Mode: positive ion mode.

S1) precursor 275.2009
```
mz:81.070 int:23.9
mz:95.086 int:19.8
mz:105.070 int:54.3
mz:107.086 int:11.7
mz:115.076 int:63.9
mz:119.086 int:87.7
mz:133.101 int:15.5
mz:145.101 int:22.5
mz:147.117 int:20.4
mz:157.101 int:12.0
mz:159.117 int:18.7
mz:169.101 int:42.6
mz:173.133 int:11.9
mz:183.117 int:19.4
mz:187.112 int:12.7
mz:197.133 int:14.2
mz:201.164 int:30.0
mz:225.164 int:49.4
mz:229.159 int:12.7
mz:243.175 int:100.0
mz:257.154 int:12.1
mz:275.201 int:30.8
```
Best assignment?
Ion formula C18H27O2+; adduct and structure open. Elutes at 565 s.
Fragment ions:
81.070 = C6H9+
95.086 = C7H11+
105.070 = C8H9+
107.086 = C8H11+
115.076 = C6H11O2+
119.086 = C9H11+
133.101 = C10H13+
145.101 = C11H13+
147.117 = C11H15+
157.101 = C12H13+
159.117 = C12H15+
173.133 = C13H17+
187.112 = C13H15O+
197.133 = C15H17+
201.164 = C15H21+
225.164 = C17H21+
229.159 = C16H21O+
243.175 = C17H23O+
275.201 = C18H27O2+ (precursor)

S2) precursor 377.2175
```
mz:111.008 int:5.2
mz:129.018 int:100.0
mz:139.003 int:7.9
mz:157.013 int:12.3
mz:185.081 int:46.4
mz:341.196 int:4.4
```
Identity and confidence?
C18H33O8+; most likely C18H32O8 as [M+H]+. No structure assigned. Likely class: Carboxylic acids and derivatives. Elutes at 569 s.
Fragment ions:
111.008 = C5H3O3+
129.018 = C5H5O4+
157.013 = C6H5O5+
185.081 = C9H13O4+
341.196 = C18H29O6+

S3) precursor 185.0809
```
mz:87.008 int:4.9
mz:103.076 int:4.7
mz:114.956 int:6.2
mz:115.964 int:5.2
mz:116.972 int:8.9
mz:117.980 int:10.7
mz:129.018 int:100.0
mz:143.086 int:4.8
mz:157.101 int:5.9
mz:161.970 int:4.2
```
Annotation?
Ion formula C9H13O4+; adduct and structure open. May be an in-source fragment. Elutes at 571 s.
Fragment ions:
87.008 = C3H3O3+
103.076 = C5H11O2+
129.018 = C5H5O4+

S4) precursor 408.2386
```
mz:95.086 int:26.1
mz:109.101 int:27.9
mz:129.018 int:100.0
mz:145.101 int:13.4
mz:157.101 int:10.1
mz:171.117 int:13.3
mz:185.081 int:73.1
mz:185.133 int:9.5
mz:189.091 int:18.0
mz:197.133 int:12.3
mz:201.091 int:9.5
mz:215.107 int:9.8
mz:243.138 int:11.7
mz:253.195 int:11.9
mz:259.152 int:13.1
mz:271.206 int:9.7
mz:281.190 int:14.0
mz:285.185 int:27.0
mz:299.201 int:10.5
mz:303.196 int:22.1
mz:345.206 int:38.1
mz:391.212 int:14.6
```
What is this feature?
C22H34NO6+; most likely C22H30O6 as [M+NH4]+. No structure assigned. Elutes at 564 s.
Fragment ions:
95.086 = C7H11+
109.101 = C8H13+
129.018 = C5H5O4+
145.101 = C11H13+
157.101 = C12H13+
171.117 = C13H15+
185.081 = C9H13O4+
185.133 = C14H17+
189.091 = C12H13O2+
197.133 = C15H17+
201.091 = C13H13O2+
215.107 = C14H15O2+
243.138 = C16H19O2+
253.195 = C19H25+
271.206 = C19H27O+
281.190 = C20H25O+
285.185 = C19H25O2+
299.201 = C20H27O2+
303.196 = C19H27O3+
345.206 = C21H29O4+
391.212 = C22H31O6+

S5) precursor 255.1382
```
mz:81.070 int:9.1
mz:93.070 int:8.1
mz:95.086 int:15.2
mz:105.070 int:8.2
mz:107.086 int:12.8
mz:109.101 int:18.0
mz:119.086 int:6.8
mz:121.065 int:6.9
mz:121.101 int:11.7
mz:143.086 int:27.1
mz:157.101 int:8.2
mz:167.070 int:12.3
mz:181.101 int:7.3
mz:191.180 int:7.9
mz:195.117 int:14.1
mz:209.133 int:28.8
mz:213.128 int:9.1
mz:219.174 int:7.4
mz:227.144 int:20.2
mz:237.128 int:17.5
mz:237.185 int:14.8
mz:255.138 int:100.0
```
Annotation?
Ion formula C17H19O2+; adduct and structure open. Elutes at 559 s.
Fragment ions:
81.070 = C6H9+
93.070 = C7H9+
95.086 = C7H11+
105.070 = C8H9+
107.086 = C8H11+
109.101 = C8H13+
119.086 = C9H11+
121.065 = C8H9O+
121.101 = C9H13+
143.086 = C11H11+
157.101 = C12H13+
181.101 = C14H13+
195.117 = C15H15+
209.133 = C16H17+
213.128 = C15H17O+
227.144 = C16H19O+
237.128 = C17H17O+
255.138 = C17H19O2+ (precursor)

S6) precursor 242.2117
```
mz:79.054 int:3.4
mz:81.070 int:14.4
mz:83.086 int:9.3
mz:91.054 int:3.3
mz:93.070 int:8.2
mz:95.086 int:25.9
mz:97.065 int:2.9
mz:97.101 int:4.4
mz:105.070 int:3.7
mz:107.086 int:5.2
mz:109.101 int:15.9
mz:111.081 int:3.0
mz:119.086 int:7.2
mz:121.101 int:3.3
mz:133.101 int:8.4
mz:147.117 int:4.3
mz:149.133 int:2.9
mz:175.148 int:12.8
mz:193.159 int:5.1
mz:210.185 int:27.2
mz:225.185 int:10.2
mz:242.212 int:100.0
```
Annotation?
Ion formula C14H28NO2+; adduct and structure open. Elutes at 564 s.
Fragment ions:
79.054 = C6H7+
81.070 = C6H9+
83.086 = C6H11+
91.054 = C7H7+
93.070 = C7H9+
95.086 = C7H11+
97.065 = C6H9O+
97.101 = C7H13+
105.070 = C8H9+
107.086 = C8H11+
109.101 = C8H13+
111.081 = C7H11O+
119.086 = C9H11+
121.101 = C9H13+
133.101 = C10H13+
147.117 = C11H15+
149.133 = C11H17+
175.148 = C13H19+
193.159 = C13H21O+
210.185 = C13H24NO+
225.185 = C14H25O2+
242.212 = C14H28NO2+ (precursor)

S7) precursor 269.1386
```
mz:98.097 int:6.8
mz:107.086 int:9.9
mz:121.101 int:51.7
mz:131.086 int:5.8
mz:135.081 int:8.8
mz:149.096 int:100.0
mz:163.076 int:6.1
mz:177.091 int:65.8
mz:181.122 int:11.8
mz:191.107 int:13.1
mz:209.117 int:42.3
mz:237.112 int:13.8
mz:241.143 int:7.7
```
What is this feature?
Ion formula C14H21O5+; adduct and structure open. Elutes at 572 s.
Fragment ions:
107.086 = C8H11+
121.101 = C9H13+
131.086 = C10H11+
135.081 = C9H11O+
149.096 = C10H13O+
163.076 = C10H11O2+
177.091 = C11H13O2+
181.122 = C11H17O2+
191.107 = C12H15O2+
209.117 = C12H17O3+
237.112 = C13H17O4+
241.143 = C13H21O4+

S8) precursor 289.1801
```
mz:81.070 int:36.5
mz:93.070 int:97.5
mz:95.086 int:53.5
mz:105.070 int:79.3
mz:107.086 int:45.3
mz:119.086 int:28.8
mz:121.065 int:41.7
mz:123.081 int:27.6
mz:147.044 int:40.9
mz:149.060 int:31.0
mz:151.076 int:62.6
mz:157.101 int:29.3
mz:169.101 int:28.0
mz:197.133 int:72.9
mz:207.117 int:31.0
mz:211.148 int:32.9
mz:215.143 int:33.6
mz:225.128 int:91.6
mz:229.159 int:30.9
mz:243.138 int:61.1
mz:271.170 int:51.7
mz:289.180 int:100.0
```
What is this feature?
Ion formula C18H25O3+; adduct and structure open. Elutes at 556 s.
Fragment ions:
81.070 = C6H9+
93.070 = C7H9+
95.086 = C7H11+
105.070 = C8H9+
107.086 = C8H11+
119.086 = C9H11+
121.065 = C8H9O+
123.081 = C8H11O+
147.044 = C9H7O2+
149.060 = C9H9O2+
151.076 = C9H11O2+
157.101 = C12H13+
169.101 = C13H13+
197.133 = C15H17+
207.117 = C16H15+
211.148 = C16H19+
215.143 = C15H19O+
225.128 = C16H17O+
229.159 = C16H21O+
243.138 = C16H19O2+
271.170 = C18H23O2+
289.180 = C18H25O3+ (precursor)

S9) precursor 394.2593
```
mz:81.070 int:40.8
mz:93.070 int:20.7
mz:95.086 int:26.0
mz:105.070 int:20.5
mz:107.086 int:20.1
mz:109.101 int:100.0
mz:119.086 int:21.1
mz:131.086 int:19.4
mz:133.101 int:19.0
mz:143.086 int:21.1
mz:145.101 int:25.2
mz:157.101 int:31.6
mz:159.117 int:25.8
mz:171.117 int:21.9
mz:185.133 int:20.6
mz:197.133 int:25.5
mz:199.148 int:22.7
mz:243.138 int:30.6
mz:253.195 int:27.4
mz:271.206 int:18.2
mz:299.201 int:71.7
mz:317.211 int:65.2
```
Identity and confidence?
C22H36NO5+; most likely C22H32O5 as [M+NH4]+. No structure assigned. Elutes at 553 s.
Fragment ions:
81.070 = C6H9+
93.070 = C7H9+
95.086 = C7H11+
105.070 = C8H9+
107.086 = C8H11+
109.101 = C8H13+
119.086 = C9H11+
131.086 = C10H11+
133.101 = C10H13+
143.086 = C11H11+
145.101 = C11H13+
157.101 = C12H13+
159.117 = C12H15+
171.117 = C13H15+
185.133 = C14H17+
197.133 = C15H17+
199.148 = C15H19+
253.195 = C19H25+
271.206 = C19H27O+
299.201 = C20H27O2+
317.211 = C20H29O3+

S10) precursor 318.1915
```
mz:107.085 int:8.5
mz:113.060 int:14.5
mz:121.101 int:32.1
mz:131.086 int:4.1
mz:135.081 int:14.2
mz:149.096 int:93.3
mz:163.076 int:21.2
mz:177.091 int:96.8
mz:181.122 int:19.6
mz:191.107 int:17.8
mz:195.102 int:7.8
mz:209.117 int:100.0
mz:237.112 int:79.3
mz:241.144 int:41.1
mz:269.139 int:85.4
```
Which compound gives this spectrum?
C15H28NO6+; most likely C15H24O6 as [M+NH4]+. No structure assigned. Elutes at 576 s.
Fragment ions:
107.085 = C8H11+
113.060 = C6H9O2+
121.101 = C9H13+
131.086 = C10H11+
135.081 = C9H11O+
149.096 = C10H13O+
163.076 = C10H11O2+
181.122 = C11H17O2+
191.107 = C12H15O2+
209.117 = C12H17O3+
237.112 = C13H17O4+
241.144 = C13H21O4+
269.139 = C14H21O5+

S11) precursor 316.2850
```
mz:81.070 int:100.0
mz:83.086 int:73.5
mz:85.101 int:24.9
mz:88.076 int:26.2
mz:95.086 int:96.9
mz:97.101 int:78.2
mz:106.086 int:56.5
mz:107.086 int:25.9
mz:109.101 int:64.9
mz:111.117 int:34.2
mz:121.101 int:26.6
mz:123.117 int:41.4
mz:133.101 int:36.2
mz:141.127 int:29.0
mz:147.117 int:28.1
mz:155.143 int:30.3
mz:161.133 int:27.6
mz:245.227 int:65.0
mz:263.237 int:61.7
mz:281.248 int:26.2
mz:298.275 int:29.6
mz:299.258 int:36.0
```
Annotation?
Ion formula C18H38NO3+; adduct and structure open. Elutes at 575 s.
Fragment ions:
81.070 = C6H9+
83.086 = C6H11+
85.101 = C6H13+
95.086 = C7H11+
97.101 = C7H13+
107.086 = C8H11+
109.101 = C8H13+
111.117 = C8H15+
121.101 = C9H13+
123.117 = C9H15+
133.101 = C10H13+
141.127 = C9H17O+
147.117 = C11H15+
155.143 = C10H19O+
161.133 = C12H17+
245.227 = C18H29+
263.237 = C18H31O+
281.248 = C18H33O2+
298.275 = C18H36NO2+
299.258 = C18H35O3+

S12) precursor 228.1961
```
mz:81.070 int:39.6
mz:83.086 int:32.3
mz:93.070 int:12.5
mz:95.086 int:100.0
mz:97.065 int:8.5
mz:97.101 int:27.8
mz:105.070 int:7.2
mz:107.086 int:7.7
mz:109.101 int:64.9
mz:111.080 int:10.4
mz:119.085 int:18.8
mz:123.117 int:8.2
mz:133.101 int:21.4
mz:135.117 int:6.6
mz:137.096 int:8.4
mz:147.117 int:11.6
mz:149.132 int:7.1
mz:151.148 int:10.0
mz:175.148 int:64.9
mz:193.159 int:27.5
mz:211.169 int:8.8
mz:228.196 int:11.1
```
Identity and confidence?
Ion formula C13H26NO2+; adduct and structure open. Likely class: Fatty Acyls. Elutes at 563 s.
Fragment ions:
81.070 = C6H9+
83.086 = C6H11+
93.070 = C7H9+
95.086 = C7H11+
97.065 = C6H9O+
97.101 = C7H13+
105.070 = C8H9+
107.086 = C8H11+
109.101 = C8H13+
111.080 = C7H11O+
119.085 = C9H11+
123.117 = C9H15+
133.101 = C10H13+
135.117 = C10H15+
147.117 = C11H15+
149.132 = C11H17+
151.148 = C11H19+
175.148 = C13H19+
193.159 = C13H21O+
211.169 = C13H23O2+
228.196 = C13H26NO2+ (precursor)

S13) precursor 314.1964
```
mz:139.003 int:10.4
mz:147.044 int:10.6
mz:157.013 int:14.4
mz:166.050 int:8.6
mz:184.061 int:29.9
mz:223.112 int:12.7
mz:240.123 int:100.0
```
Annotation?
Ion formula C16H28NO5+; adduct and structure open. Elutes at 555 s.
Fragment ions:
147.044 = C9H7O2+
157.013 = C6H5O5+
166.050 = C8H8NO3+
184.061 = C8H10NO4+
240.123 = C12H18NO4+

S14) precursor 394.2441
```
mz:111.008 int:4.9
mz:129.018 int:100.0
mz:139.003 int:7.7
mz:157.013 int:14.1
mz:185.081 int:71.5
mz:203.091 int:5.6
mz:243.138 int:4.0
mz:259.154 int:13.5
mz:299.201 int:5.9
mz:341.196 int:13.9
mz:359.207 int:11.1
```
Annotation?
C18H36NO8+; most likely C18H32O8 as [M+NH4]+. No structure assigned. Likely class: Carboxylic acids and derivatives. Elutes at 573 s.
Fragment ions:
111.008 = C5H3O3+
129.018 = C5H5O4+
157.013 = C6H5O5+
185.081 = C9H13O4+
203.091 = C9H15O5+
259.154 = C13H23O5+
341.196 = C18H29O6+
359.207 = C18H31O7+

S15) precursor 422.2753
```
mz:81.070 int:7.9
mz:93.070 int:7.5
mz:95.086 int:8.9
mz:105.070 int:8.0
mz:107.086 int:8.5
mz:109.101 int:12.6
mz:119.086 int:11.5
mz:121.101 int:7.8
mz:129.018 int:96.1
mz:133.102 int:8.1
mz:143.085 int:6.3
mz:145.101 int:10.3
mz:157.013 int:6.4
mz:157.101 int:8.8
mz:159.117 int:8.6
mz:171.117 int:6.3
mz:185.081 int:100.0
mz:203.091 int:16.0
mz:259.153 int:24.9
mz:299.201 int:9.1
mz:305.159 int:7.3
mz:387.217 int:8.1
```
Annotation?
C20H40NO8+; most likely C20H36O8 as [M+NH4]+. No structure assigned. Elutes at 563 s.
Fragment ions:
81.070 = C6H9+
93.070 = C7H9+
95.086 = C7H11+
105.070 = C8H9+
107.086 = C8H11+
109.101 = C8H13+
119.086 = C9H11+
121.101 = C9H13+
129.018 = C5H5O4+
133.102 = C10H13+
143.085 = C11H11+
145.101 = C11H13+
157.013 = C6H5O5+
157.101 = C12H13+
159.117 = C12H15+
171.117 = C13H15+
185.081 = C9H13O4+
203.091 = C9H15O5+
305.159 = C14H25O7+

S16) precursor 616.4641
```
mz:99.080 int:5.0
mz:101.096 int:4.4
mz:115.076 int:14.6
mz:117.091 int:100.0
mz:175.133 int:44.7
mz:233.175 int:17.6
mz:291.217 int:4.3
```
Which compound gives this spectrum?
PPG (10), CC(O)COC(C)COC(C)COC(C)COC(C)COC(C)COC(C)COC(C)COC(C)COC(C)CO or a close isomer (C30H62O11, [M+NH4]+). Likely class: Organooxygen compounds. Elutes at 554 s.
Structure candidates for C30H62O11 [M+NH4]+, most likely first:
PPG (10), CC(O)COC(C)COC(C)COC(C)COC(C)COC(C)COC(C)COC(C)COC(C)COC(C)CO 0.48
CC(O)COC(C)COC(C)COC(C)COC(C)COCC(C)OCC(C)OCC(C)OCC(C)OCC(C)O 0.10
none of these 0.42
Fragment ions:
99.080 = C6H11O+
101.096 = C6H13O+
115.076 = C6H11O2+
117.091 = C6H13O2+
175.133 = C9H19O3+
233.175 = C12H25O4+
291.217 = C15H31O5+

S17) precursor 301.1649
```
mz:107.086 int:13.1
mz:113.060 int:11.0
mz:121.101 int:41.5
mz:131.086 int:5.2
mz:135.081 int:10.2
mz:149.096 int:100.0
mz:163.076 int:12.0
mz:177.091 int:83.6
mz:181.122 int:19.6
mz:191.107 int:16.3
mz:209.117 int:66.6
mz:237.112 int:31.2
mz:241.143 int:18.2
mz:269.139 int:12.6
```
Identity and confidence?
C15H25O6+; most likely C15H24O6 as [M+H]+. No structure assigned. Elutes at 572 s.
Fragment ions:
107.086 = C8H11+
113.060 = C6H9O2+
121.101 = C9H13+
131.086 = C10H11+
135.081 = C9H11O+
149.096 = C10H13O+
163.076 = C10H11O2+
181.122 = C11H17O2+
191.107 = C12H15O2+
209.117 = C12H17O3+
237.112 = C13H17O4+
241.143 = C13H21O4+
269.139 = C14H21O5+

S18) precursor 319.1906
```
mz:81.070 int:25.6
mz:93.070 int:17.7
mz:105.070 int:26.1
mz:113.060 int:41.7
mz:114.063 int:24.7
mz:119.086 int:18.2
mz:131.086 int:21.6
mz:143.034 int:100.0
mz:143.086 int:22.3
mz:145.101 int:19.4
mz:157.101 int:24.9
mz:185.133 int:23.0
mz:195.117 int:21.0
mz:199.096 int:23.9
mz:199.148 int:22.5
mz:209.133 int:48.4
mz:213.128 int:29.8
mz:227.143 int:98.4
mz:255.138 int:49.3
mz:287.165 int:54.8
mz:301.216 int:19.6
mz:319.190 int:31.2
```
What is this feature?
Ion formula C19H27O4+; adduct and structure open. Elutes at 558 s.
Fragment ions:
81.070 = C6H9+
93.070 = C7H9+
105.070 = C8H9+
113.060 = C6H9O2+
119.086 = C9H11+
131.086 = C10H11+
143.034 = C6H7O4+
143.086 = C11H11+
145.101 = C11H13+
157.101 = C12H13+
185.133 = C14H17+
199.096 = C10H15O4+
199.148 = C15H19+
209.133 = C16H17+
213.128 = C15H17O+
227.143 = C16H19O+
255.138 = C17H19O2+
287.165 = C18H23O3+
319.190 = C19H27O4+ (precursor)

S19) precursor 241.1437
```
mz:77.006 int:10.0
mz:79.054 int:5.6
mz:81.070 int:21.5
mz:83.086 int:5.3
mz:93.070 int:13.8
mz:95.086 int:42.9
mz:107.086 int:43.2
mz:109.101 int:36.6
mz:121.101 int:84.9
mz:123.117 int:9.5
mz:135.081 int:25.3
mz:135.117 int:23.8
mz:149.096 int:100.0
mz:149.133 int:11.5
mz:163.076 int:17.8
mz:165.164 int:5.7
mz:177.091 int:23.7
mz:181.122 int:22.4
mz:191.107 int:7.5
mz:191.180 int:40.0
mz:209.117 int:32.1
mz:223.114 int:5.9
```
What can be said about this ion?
C13H21O4+; most likely C13H20O4 as [M+H]+. No structure assigned. Elutes at 573 s.
Fragment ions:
79.054 = C6H7+
81.070 = C6H9+
83.086 = C6H11+
93.070 = C7H9+
95.086 = C7H11+
107.086 = C8H11+
109.101 = C8H13+
121.101 = C9H13+
123.117 = C9H15+
135.081 = C9H11O+
135.117 = C10H15+
149.096 = C10H13O+
149.133 = C11H17+
163.076 = C10H11O2+
177.091 = C11H13O2+
181.122 = C11H17O2+
191.107 = C12H15O2+
209.117 = C12H17O3+

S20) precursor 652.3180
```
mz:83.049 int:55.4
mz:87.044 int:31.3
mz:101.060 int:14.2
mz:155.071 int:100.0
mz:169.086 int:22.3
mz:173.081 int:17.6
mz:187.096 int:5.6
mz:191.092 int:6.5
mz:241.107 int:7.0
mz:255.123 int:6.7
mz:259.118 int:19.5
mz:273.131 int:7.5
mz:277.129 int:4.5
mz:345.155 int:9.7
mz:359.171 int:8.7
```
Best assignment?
C29H50NO15+; most likely C29H46O15 as [M+NH4]+. No structure assigned. Likely class: Carboxylic acids and derivatives. Elutes at 562 s.
Fragment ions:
83.049 = C5H7O+
87.044 = C4H7O2+
101.060 = C5H9O2+
155.071 = C8H11O3+
169.086 = C9H13O3+
173.081 = C8H13O4+
187.096 = C9H15O4+
191.092 = C8H15O5+
241.107 = C12H17O5+
255.123 = C13H19O5+
259.118 = C12H19O6+
277.129 = C12H21O7+
345.155 = C16H25O8+
359.171 = C17H27O8+

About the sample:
Source given for the study: environmental samples
MS platform: Q Exactive
Study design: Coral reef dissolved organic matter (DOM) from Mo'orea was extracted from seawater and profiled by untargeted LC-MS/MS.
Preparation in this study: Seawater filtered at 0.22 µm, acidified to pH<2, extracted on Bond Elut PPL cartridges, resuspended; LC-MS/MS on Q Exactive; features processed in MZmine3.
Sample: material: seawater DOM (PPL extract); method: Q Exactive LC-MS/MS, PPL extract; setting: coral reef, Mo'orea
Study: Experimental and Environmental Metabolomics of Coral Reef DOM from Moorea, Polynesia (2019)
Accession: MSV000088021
